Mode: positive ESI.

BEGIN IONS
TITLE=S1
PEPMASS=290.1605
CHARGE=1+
57.034 2
60.045 2
60.081 21 C3H10N+
85.029 87 C4H5O2+
86.032 4
86.097 2
93.070 4 C7H9+ loss of C6H15NO6
101.060 17 C5H9O2+ loss of C8H15NO4
103.039 7 C4H7O3+ loss of C9H17NO3
106.050 3
107.086 2
123.117 2
129.055 38 C6H9O3+ loss of C7H15NO3
130.058 3
131.082 2
144.102 4 C7H14NO2+ loss of C6H10O4
147.065 2
213.076 6 C10H13O5+ loss of C3H11NO
231.087 40 C10H15O6+ loss of C3H9N
232.090 4
290.160 100 C13H24NO6+ precursor
END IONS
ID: Level 3: CAR 6:1;O2 | C13H23NO6 | [M+H]+. Retention 0.8 min.

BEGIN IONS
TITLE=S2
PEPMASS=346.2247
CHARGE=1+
60.081 8 C3H10N+
72.081 9 C4H10N+
81.070 6 C6H9+
85.029 76 C4H5O2+
86.032 6
86.097 12 C5H12N+
89.060 9 C4H9O2+
93.070 3 C7H9+
105.033 3
121.101 19 C9H13+
133.086 3
139.112 18 C9H15O+
140.069 9
149.060 8 C9H9O2+ loss of C8H23NO4
151.039 15 C8H7O3+ loss of C9H25NO3
157.084 5
167.107 5 C10H15O2+ loss of C7H17NO4
169.050 6 C8H9O4+ loss of C9H23NO2
185.117 9 C10H17O3+ loss of C7H15NO3
269.139 9 C14H21O5+ loss of C3H11NO
328.204 6
346.223 100 C17H32NO6+ precursor
END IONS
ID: Lipid: CAR 10:1;O2 (C17H31NO6, [M+H]+). The places of the oxygens and of any double bond are not determined. Retention 0.7 min.

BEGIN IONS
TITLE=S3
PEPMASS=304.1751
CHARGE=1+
60.081 19 C3H10N+
69.070 9 C5H9+
74.060 12 C3H8NO+
85.029 68 C4H5O2+
86.032 4
86.097 9 C5H12N+
89.023 6 C3H5O3+
97.065 6 C6H9O+
100.076 4 C5H10NO+
102.055 3 C4H8NO2+
115.076 8 C6H11O2+ loss of C8H15NO4
120.066 13 C4H10NO3+ loss of C10H16O3
125.060 51 C7H9O2+ loss of C7H17NO4
143.071 36 C7H11O3+ loss of C7H15NO3
144.102 5 C7H14NO2+ loss of C7H12O4
145.098 4
161.081 15 C7H13O4+ loss of C7H13NO2
173.092 4
227.092 19 C11H15O5+ loss of C3H11NO
244.028 7
245.103 16 C11H17O6+ loss of C3H9N
304.175 100 C14H26NO6+ precursor
END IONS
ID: Fragments are those of a acylcarnitine. Mass fits CAR 7:1;O2, C14H25NO6, as [M+H]+. Only the carbons, unsaturation and extra oxygens of the chain are known. Retention 1.3 min.

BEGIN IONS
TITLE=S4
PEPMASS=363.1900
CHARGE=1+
57.070 6 C4H9+
60.045 5 C2H6NO+
70.065 3
84.045 3
86.097 100 C5H12N+
87.100 5
102.055 4 C4H8NO2+
129.066 3
147.076 7 C5H11N2O3+
149.024 4
157.061 6 C6H9N2O3+
173.129 7 C8H17N2O2+ loss of C6H10N2O5
175.072 6 C6H11N2O4+ loss of C8H16N2O3
189.124 20 C8H17N2O3+ loss of C6H10N2O4
201.123 4
215.140 3
228.120 3
270.145 17 C12H20N3O4+ loss of C2H7NO3
END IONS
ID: C14H27N4O7+; most likely C14H26N4O7 as [M+H]+. No structure assigned. Likely class: Polypeptides. Retention 0.6 min.
Structure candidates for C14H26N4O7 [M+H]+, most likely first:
- CC(C)CC(NC(=O)C(CO)NC(=O)C(N)CO)C(=O)NCC(=O)O (in silico), p=0.17
- other, p=0.83

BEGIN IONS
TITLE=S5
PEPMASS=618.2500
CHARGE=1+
60.045 14 C2H6NO+
84.045 21 C4H6NO+
126.055 100 C6H8NO2+
127.058 6
138.055 28 C7H8NO2+
144.066 27 C6H10NO3+
162.831 3
166.086 17 C9H12NO2+
168.065 12 C8H10NO3+
178.030 3
182.093 3
186.076 42 C8H12NO4+
204.087 74 C8H14NO5+
207.112 3
253.119 31 C12H17N2O4+
297.092 4
366.142 14
END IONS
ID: C26H40N3O14+; most likely C26H39N3O14 as [M+H]+. No structure assigned. Likely class: Carboxylic acids and derivatives. Retention 1.1 min.

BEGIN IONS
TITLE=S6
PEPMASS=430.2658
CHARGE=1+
69.034 7 C4H5O+
70.066 12
72.081 8
81.070 6 C6H9+
85.029 8 C4H5O2+
86.097 11
87.044 72 C4H7O2+
89.060 90 C4H9O2+
95.049 6 C6H7O+
95.086 6 C7H11+
103.039 100 C4H7O3+
113.060 11 C6H9O2+
131.071 21 C6H11O3+
133.086 72 C6H13O3+
147.065 15 C6H11O4+
175.097 10 C8H15O4+
177.113 25 C8H17O4+
191.091 8 C8H15O5+
235.117 7 C10H19O6+ loss of C8H21NO4
385.208 38 C16H33O10+ loss of C2H7N
386.212 7
430.272 16
END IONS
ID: C18H40NO10+; most likely C18H36O10 as [M+NH4]+. No structure assigned. Retention 1.8 min.
Structure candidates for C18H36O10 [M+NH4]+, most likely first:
- CCOC(=O)COCCOCCOCCOCCOCCOCCOCCO, p=0.35
- COC(=O)CCOCCOCCOCCOCCOCCOCCOCCO, p=0.13
- other, p=0.52

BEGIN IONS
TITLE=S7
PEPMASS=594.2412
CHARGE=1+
126.022 100 C2H8NO3S+
157.102 10 C12H13+
171.117 10 C13H15+
197.133 11 C15H17+
199.149 11 C15H19+
208.064 22 C7H14NO4S+
209.133 22 C16H17+
211.148 13 C16H19+
225.164 12 C17H21+
227.144 19 C16H19O+
235.149 26 C18H19+
253.159 20 C18H21O+
305.227 10 C23H29+
317.227 34 C24H29+
318.231 10
323.237 15 C23H31O+
335.237 69 C24H31O+
336.242 19
448.253 25
460.251 47 C23H40O7S+•
461.255 15
478.263 15 C22H40NO10+ loss of C4H4S2
END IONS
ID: The ion is C26H44NO10S2+. Retention 1.6 min.
Structure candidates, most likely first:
- CC(CCC(=O)NCCS(=O)(=O)O)C1CCC2C3C(O)C=C4CC(OS(=O)(=O)O)CCC4(C)C3CC(O)C12C as [M+H]+, p=0.07
- CC(CCC(=O)NCCS(=O)(=O)O)C1CCC2C3C(OS(=O)(=O)O)CC4CC(O)CCC4(CO)C3CC(O)C12C as [M+H-H2O]+ (in silico), p=0.03
- other, p=0.90

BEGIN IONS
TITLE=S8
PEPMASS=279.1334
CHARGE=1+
70.066 14 C4H8N+
81.070 6
86.060 5
91.054 6 C7H7+ loss of C7H12N2O4
95.086 5
109.065 7
114.055 5 C5H8NO2+ loss of C9H11NO2
116.071 100 C5H10NO2+ loss of C9H9NO2
117.074 6
119.049 6 C8H7O+ loss of C6H12N2O3
121.065 5 C8H9O+ loss of C6H10N2O3
126.022 31
132.066 4
136.076 97 C8H10NO+ loss of C6H9NO3
137.060 17
137.079 9
147.045 5 C9H7O2+ loss of C5H12N2O2
149.023 10 C8H5O3+ loss of C6H14N2O
234.080 4
262.074 6
262.107 4 C14H16NO4+ loss of NH3
279.134 18 C14H19N2O4+ precursor
END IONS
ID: [M+H]+ of C14H18N2O4. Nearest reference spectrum tyrosyl-proline, NC(Cc1ccc(O)cc1)C(=O)N1CCCC1C(=O)O; the fit is partial, so an isomer is as likely. (Organic acids and derivatives > Carboxylic acids and derivatives). Retention 0.7 min.

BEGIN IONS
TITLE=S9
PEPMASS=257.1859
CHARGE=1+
58.066 1 C3H8N+ loss of C10H17NO3
70.066 3 C4H8N+ loss of C9H17NO3
84.045 1 C4H6NO+ loss of C9H19NO2
84.081 1 C5H10N+ loss of C8H15NO3
84.960 1
86.097 3 C5H12N+ loss of C8H13NO3
89.060 3
99.044 2 C5H7O2+ loss of C8H18N2O
109.065 1 C7H9O+ loss of C6H16N2O2
121.065 2 C8H9O+ loss of C5H16N2O2
133.086 1
135.080 2 C9H11O+ loss of C4H14N2O2
175.120 2
183.100 3
189.044 1
197.129 2 C10H17N2O2+ loss of C3H8O
211.181 18 C12H23N2O+ loss of CH2O2
212.184 2
217.039 1
235.049 1
239.149 2
257.186 100 C13H25N2O3+ precursor
END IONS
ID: C13H25N2O3+; most likely C13H24N2O3 as [M+H]+. No structure assigned. Retention 1.5 min.

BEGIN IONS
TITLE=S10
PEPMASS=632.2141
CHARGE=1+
70.066 5 C4H8N+
148.004 100 C2H7NNaO3S+
270.077 3
287.100 48
373.214 2
391.225 6
409.235 13
410.239 5
498.229 4
507.203 6
516.239 6
534.245 4
632.220 4 C26H43NNaO11S2+ precursor
END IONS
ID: C26H43NNaO11S2+; most likely C26H43NO11S2 as [M+Na]+. No structure assigned. Likely class: Steroids and steroid derivatives. Retention 1.6 min.

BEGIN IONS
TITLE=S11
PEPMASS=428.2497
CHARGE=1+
69.034 25 C4H5O+
83.049 14 C5H7O+
87.044 52 C4H7O2+
89.060 100 C4H9O2+
99.044 41 C5H7O2+
107.071 7 C4H11O3+
111.044 44 C6H7O2+
125.060 11 C7H9O2+
129.055 7 C6H9O3+
131.071 13 C6H11O3+
133.086 48 C6H13O3+
137.060 6 C8H9O2+
150.078 30
151.097 9 C6H15O4+
155.071 26 C8H11O3+
173.081 7 C8H13O4+
175.097 6 C8H15O4+
177.112 7 C8H17O4+
199.097 7 C10H15O4+
261.133 10
411.223 56 C18H35O10+ loss of NH3
412.227 13
END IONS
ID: C18H38NO10+; most likely C18H34O10 as [M+NH4]+. No structure assigned. Retention 1.8 min.

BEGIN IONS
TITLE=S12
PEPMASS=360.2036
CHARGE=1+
60.081 16 C3H10N+
70.066 5 C4H8N+
72.081 7 C4H10N+
85.029 16 C4H5O2+
86.097 5 C5H12N+
93.070 6 C7H9+
95.049 6 C6H7O+
97.065 12 C6H9O+
105.034 5 C7H5O+
121.065 8 C8H9O+
135.081 7 C9H11O+
139.076 58 C8H11O2+
144.102 6 C7H14NO2+
157.086 15 C8H13O3+
163.076 23 C10H11O2+ loss of C7H19NO5
181.050 5 C9H9O4+ loss of C8H21NO3
199.097 7 C10H15O4+ loss of C7H15NO3
239.092 18
265.107 31 C14H17O5+ loss of C3H13NO2
266.110 6
283.118 8 C14H19O6+ loss of C3H11NO
360.202 100 C17H30NO7+ precursor
END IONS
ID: C17H30NO7+; most likely C17H29NO7 as [M+H]+. No structure assigned. Likely class: Fatty Acyls. Retention 1.8 min.

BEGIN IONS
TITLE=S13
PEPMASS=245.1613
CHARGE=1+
70.066 14 C4H8N+ loss of C6H13N3O3
71.050 10 C4H7O+ loss of C6H14N4O2
84.081 10 C5H10N+ loss of C5H11N3O3
86.096 9 C5H12N+ loss of C5H9N3O3
87.056 6 C3H7N2O+ loss of C7H14N2O2
112.076 8 C6H10NO+ loss of C4H11N3O2
115.087 5 C5H11N2O+ loss of C5H10N2O2
116.071 7 C5H10NO2+ loss of C5H11N3O
132.029 6
139.039 11
141.102 7 C7H13N2O+ loss of C3H8N2O2
143.034 5
144.102 5 C7H14NO2+ loss of C3H7N3O
153.018 5
166.086 11 C9H12NO2+ loss of CH9N3O
185.128 12 C9H17N2O2+ loss of CH4N2O
186.112 44
187.108 7 C8H15N2O3+ loss of C2H6N2
211.108 5
212.092 10
228.135 21 C10H18N3O3+ loss of NH3
245.161 100 C10H21N4O3+ precursor
END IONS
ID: Best ion formula, uncertain: C10H21N4O3+. Retention 0.6 min.
Structure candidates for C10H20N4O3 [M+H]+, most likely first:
- CCOC(=O)C(CCCN=C(N)N)NC(C)=O, p=0.15
- other, p=0.85

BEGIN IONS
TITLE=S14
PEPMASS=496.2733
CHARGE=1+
121.102 12 C9H13+
126.022 100 C2H8NO3S+
145.101 14 C11H13+
157.102 10 C12H13+
185.132 11 C14H17+
199.149 9 C15H19+
208.063 16 C7H14NO4S+
209.133 24 C16H17+
211.149 11 C16H19+
227.143 18 C16H19O+
235.148 22 C18H19+
253.159 14 C18H21O+
305.226 20 C23H29+ loss of C3H13NO6S
317.227 29 C24H29+ loss of C2H13NO6S
323.236 22 C23H31O+ loss of C3H11NO5S
335.237 65 C24H31O+ loss of C2H11NO5S
336.240 17
353.250 10
448.252 25 C25H38NO4S+ loss of CH4O2
460.252 39 C26H38NO4S+ loss of 2 H2O
461.254 13
478.263 17 C26H40NO5S+ loss of H2O
END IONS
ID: The ion is C26H42NO6S+. Likely class: Steroids and steroid derivatives. Retention 1.6 min.

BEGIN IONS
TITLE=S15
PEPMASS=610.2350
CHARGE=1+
85.065 8 C5H9O+
126.022 100 C2H8NO3S+
208.064 17 C7H14NO4S+
209.133 16 C16H17+
223.149 12 C17H19+
235.149 10 C18H19+
253.159 8 C18H21O+
303.210 11 C23H27+
315.211 26 C24H27+
321.222 28 C23H29O+
322.225 8
332.209 11
333.221 50 C24H29O+
334.225 15
339.233 9 C23H31O2+
351.233 19 C24H31O2+
446.237 15
458.237 32
459.239 9
464.247 23
476.247 23 C22H38NO10+ loss of C4H6OS2
494.257 16 C22H40NO11+ loss of C4H4S2
END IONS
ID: C26H44NO11S2+; most likely C26H43NO11S2 as [M+H]+. No structure assigned. Likely class: Steroids and steroid derivatives. Retention 1.6 min.

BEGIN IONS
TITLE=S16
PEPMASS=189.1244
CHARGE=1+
56.050 9 C3H6N+ loss of C5H11NO3
69.045 8 C3H5N2+ loss of C5H12O3
69.070 4 C5H9+ loss of C3H8N2O3
84.045 11 C4H6NO+ loss of C4H11NO2
84.081 7 C5H10N+ loss of C3H7NO3
85.029 4 C4H5O2+ loss of C4H12N2O
86.097 100 C5H12N+ loss of C3H5NO3
87.100 5
100.039 19 C4H6NO2+ loss of C4H11NO
113.964 5
121.065 18
121.966 4
125.096 7
130.087 6 C6H12NO2+ loss of C2H5NO
132.102 77 C6H14NO2+ loss of C2H3NO
133.105 4
142.123 6
143.118 51 C7H15N2O+ loss of CH2O2
144.121 5
147.113 4 C6H15N2O2+ loss of C2H2O
164.985 9
170.056 27
END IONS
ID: C8H17N2O3+; most likely C8H16N2O3 as [M+H]+. No structure assigned. Likely class: Carboxylic acids and derivatives. Retention 0.7 min.
Structure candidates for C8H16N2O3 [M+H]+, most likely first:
- Gly-Ile, CCC(C)C(NC(=O)CN)C(=O)O, p=0.09
- Gly-Leu, CC(C)CC(NC(=O)CN)C(=O)O, p=0.09
- other, p=0.82

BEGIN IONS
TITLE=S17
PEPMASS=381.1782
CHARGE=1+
70.066 100 C4H8N+
116.071 9 C5H10NO2+
121.065 2
136.076 10 C8H10NO+
165.055 3
178.086 7 C10H12NO2+
182.082 6 C9H12NO3+ loss of C8H13N3O3
183.077 3
213.124 32 C10H17N2O3+ loss of C7H8N2O3
224.093 3
266.114 11 C12H16N3O4+ loss of C5H9NO2
END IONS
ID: C17H25N4O6+; most likely C17H24N4O6 as [M+H]+. No structure assigned. Likely class: Polypeptides. Retention 1.2 min.
Structure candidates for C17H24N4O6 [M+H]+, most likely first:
- O=C1CCC(C(=O)NCC(=O)N2CCCC2C(=O)N2CCCC2C(=O)O)N1 (in silico), p=0.20
- other, p=0.80

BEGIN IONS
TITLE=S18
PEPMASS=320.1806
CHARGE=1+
60.045 17 C2H6NO+
74.060 19 C3H8NO+
86.096 32 C5H12N+
89.023 6 C3H5O3+
98.060 24 C5H8NO+
99.044 5 C5H7O2+
105.070 9 C8H9+
116.071 100 C5H10NO2+
121.065 6 C8H9O+ loss of C5H17N3O5
122.096 25 C8H12N+ loss of C5H14N2O6
132.102 28 C6H14NO2+ loss of C7H12N2O4
139.040 8 C7H7O3+ loss of C6H19N3O3
143.082 54 C6H11N2O2+ loss of C7H15NO4
161.092 75 C6H13N2O3+ loss of C7H13NO3
171.077 9 C7H11N2O3+ loss of C6H15NO3
188.074 9
189.087 64 C7H13N2O4+ loss of C6H13NO2
190.091 6
215.140 5 C10H19N2O3+ loss of C3H7NO3
233.150 10 C10H21N2O4+ loss of C3H5NO2
245.034 19
302.172 23 C13H24N3O5+ loss of H2O
END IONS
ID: C13H26N3O6+; most likely C13H25N3O6 as [M+H]+. No structure assigned. Likely class: Carboxylic acids and derivatives. Retention 0.9 min.
Structure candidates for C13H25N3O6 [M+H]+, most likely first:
- Ser-Thr-Ile, CCC(C)C(NC(=O)C(NC(=O)C(N)CO)C(C)O)C(=O)O, p=0.10
- Ser-Thr-Leu, CC(C)CC(NC(=O)C(NC(=O)C(N)CO)C(C)O)C(=O)O, p=0.10
- other, p=0.80

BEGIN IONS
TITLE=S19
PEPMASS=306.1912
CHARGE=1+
81.070 24 C6H9+
84.081 31
85.029 22 C4H5O2+
87.044 20 C4H7O2+
93.070 22 C7H9+
95.049 33 C6H7O+
99.044 27 C5H7O2+
101.060 32 C5H9O2+
107.086 48 C8H11+ loss of C6H17NO6
109.101 26 C8H13+ loss of C6H15NO6
121.101 26 C9H13+ loss of C5H15NO6
123.081 28 C8H11O+ loss of C6H17NO5
131.086 20 C10H11+ loss of C4H17NO6
137.060 30 C8H9O2+ loss of C6H19NO4
139.039 42 C7H7O3+ loss of C7H21NO3
149.096 63 C10H13O+ loss of C4H15NO5
153.091 46 C9H13O2+ loss of C5H15NO4
161.133 20 C12H17+ loss of C2H11NO6
167.107 26 C10H15O2+ loss of C4H13NO4
207.138 100 C13H19O2+ loss of CH9NO4
225.149 68 C13H21O3+ loss of CH7NO3
243.159 69 C13H23O4+ loss of CH5NO2
END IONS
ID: The ion is C14H28NO6+. Retention 1.9 min.

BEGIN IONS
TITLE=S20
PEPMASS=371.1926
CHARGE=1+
70.029 8 C3H4NO+
70.066 26 C4H8N+
72.081 28 C4H10N+
87.056 98 C3H7N2O+
89.060 26
103.039 10 C4H7O3+
114.092 83 C6H12NO+
115.095 5
116.071 100 C5H10NO2+
133.086 16 C6H13O3+
142.087 57 C7H12NO2+
171.077 22 C7H11N2O3+
185.092 33 C8H13N2O3+ loss of C8H14N2O3
195.077 46 C9H11N2O3+ loss of C7H16N2O3
196.061 74 C9H10NO4+ loss of C7H17N3O2
197.064 5
212.103 20 C9H14N3O3+ loss of C7H13NO3
213.088 36 C9H13N2O4+ loss of C7H14N2O2
230.114 32 C9H16N3O4+ loss of C7H11NO2
256.130 16 C11H18N3O4+ loss of C5H9NO2
327.201 4
354.166 15 C16H24N3O6+ loss of NH3
END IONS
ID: C16H27N4O6+; most likely C16H26N4O6 as [M+H]+. No structure assigned. Retention 1.6 min.
Structure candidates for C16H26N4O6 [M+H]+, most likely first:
- CC(=O)NC(C(=O)NC(CC(N)=O)C(=O)N1CCCC1C(=O)O)C(C)C (in silico), p=0.10
- other, p=0.90

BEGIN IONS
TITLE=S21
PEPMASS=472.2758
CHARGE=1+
69.034 18 C4H5O+
73.029 5 C3H5O2+
83.049 12 C5H7O+
87.044 45 C4H7O2+
89.060 100 C4H9O2+
95.049 5 C6H7O+
99.044 39 C5H7O2+
111.044 32 C6H7O2+
125.060 11 C7H9O2+
131.071 9 C6H11O3+
133.086 53 C6H13O3+
137.060 5 C8H9O2+
151.097 7 C6H15O4+
155.071 23 C8H11O3+
173.081 5 C8H13O4+
177.113 8 C8H17O4+
195.123 6 C8H19O5+
199.097 5 C10H15O4+
261.133 8
305.160 7
455.249 34 C20H39O11+ loss of NH3
456.252 8
END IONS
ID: C20H42NO11+; most likely C20H38O11 as [M+NH4]+. No structure assigned. Retention 1.9 min.
Structure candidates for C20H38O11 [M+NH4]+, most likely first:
- OCCOCCOCCOCCOC1COC2C(OCCOCCOCCO)COC12 (in silico), p=0.12
- OCCOCCOCCOCCOC=COC=COCCOCCOCCOCCO (in silico), p=0.03
- other, p=0.85

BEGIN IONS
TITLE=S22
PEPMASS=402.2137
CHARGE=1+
58.066 2
70.066 4
72.081 2
81.070 7 C6H9+
84.081 5 C5H10N+
85.029 3
86.097 5 C5H12N+
99.044 2
101.024 2
102.092 3
116.071 3
123.117 28 C9H15+
133.102 3
145.050 19 C6H9O4+
162.076 5 C6H12NO4+
202.108 100 C9H16NO4+
203.111 11
209.154 2
228.123 4
402.213 43 C19H32NO8+ precursor
END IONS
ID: C19H32NO8+; most likely C19H31NO8 as [M+H]+. No structure assigned. Likely class: Carboxylic acids and derivatives. Retention 1.7 min.
Structure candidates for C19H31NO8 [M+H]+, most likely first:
- CC1(C)CC(OC(=O)CCC(=O)O)CC(C)(C)N1CCOC(=O)CCC(=O)O (in silico), p=0.22
- other, p=0.78

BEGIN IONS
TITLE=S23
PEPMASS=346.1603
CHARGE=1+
72.081 48 C4H10N+
85.029 4 C4H5O2+
88.040 29 C3H6NO2+
90.055 32 C3H8NO2+
99.055 3
102.092 34 C5H12NO+
114.092 100 C6H12NO+
115.095 7
123.117 7 C9H15+
124.039 18 C6H6NO2+
141.066 5 C6H9N2O2+
142.087 50 C7H12NO2+
143.090 4
145.061 12 C5H9N2O3+
151.039 4
159.077 13 C6H11N2O3+ loss of C8H13NO4
169.061 3
170.045 28 C7H8NO4+ loss of C7H16N2O3
187.072 27 C7H11N2O4+ loss of C7H13NO3
205.082 77 C7H13N2O5+ loss of C7H11NO2
206.086 6
257.114 7 C11H17N2O5+ loss of C3H7NO2
END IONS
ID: C14H24N3O7+; most likely C14H23N3O7 as [M+H]+. No structure assigned. Retention 1.4 min.
Structure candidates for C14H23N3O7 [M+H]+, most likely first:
- CC(=O)NC(C(=O)NC(CC(=O)O)C(=O)NC(C)C(=O)O)C(C)C (in silico), p=0.22
- CC(=O)NC(C(=O)NC(C)C(=O)NC(CC(=O)O)C(=O)O)C(C)C, p=0.03
- other, p=0.75

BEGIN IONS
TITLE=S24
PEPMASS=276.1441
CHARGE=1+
73.029 9 C3H5O2+
84.045 6 C4H6NO+ loss of C8H16O5
84.081 84 C5H10N+ loss of C7H12O6
101.060 8 C5H9O2+ loss of C7H13NO4
101.071 5
102.092 26 C5H12NO+ loss of C7H10O5
111.081 23 C7H11O+ loss of C5H11NO5
121.065 6 C8H9O+ loss of C4H13NO5
128.107 5 C7H14NO+ loss of C5H8O5
129.066 8
130.050 17 C5H8NO3+ loss of C7H14O3
130.086 78 C6H12NO2+ loss of C6H10O4
131.090 6
147.077 11
195.103 6 C11H15O3+ loss of CH7NO3
223.097 5 C12H15O4+ loss of 2 H2O + NH3
230.139 100 C11H20NO4+ loss of CH2O2
231.142 16
235.170 6
241.107 6 C12H17O5+ loss of H2O + NH3
257.150 7
276.144 14 C12H22NO6+ precursor
END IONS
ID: C12H22NO6+; most likely C12H21NO6 as [M+H]+. No structure assigned. Likely class: Carboxylic acids and derivatives. Retention 1.4 min.

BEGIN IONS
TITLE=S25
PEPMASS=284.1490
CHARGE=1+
89.060 16 C4H9O2+ loss of C10H13NO3
99.044 2
121.065 69 C8H9O+ loss of C6H13NO4
122.068 7
133.086 8 C6H13O3+ loss of C8H9NO2
146.081 13 C6H12NO3+ loss of C8H10O2
150.092 4 C9H12NO+ loss of C5H10O4
239.149 3
248.128 2
266.139 100 C14H20NO4+ loss of H2O
267.142 18
284.149 7 C14H22NO5+ precursor
END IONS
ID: C14H22NO5+; most likely C14H21NO5 as [M+H]+. No structure assigned. Retention 0.6 min.

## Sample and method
Organism: Homo sapiens
Instrument: Q Exactive
Material: feces
Time: day 5
Method: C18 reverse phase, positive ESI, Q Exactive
Extract: ethanol-water (9:1)
Tags: SEED, untargeted metabolomics, fecal
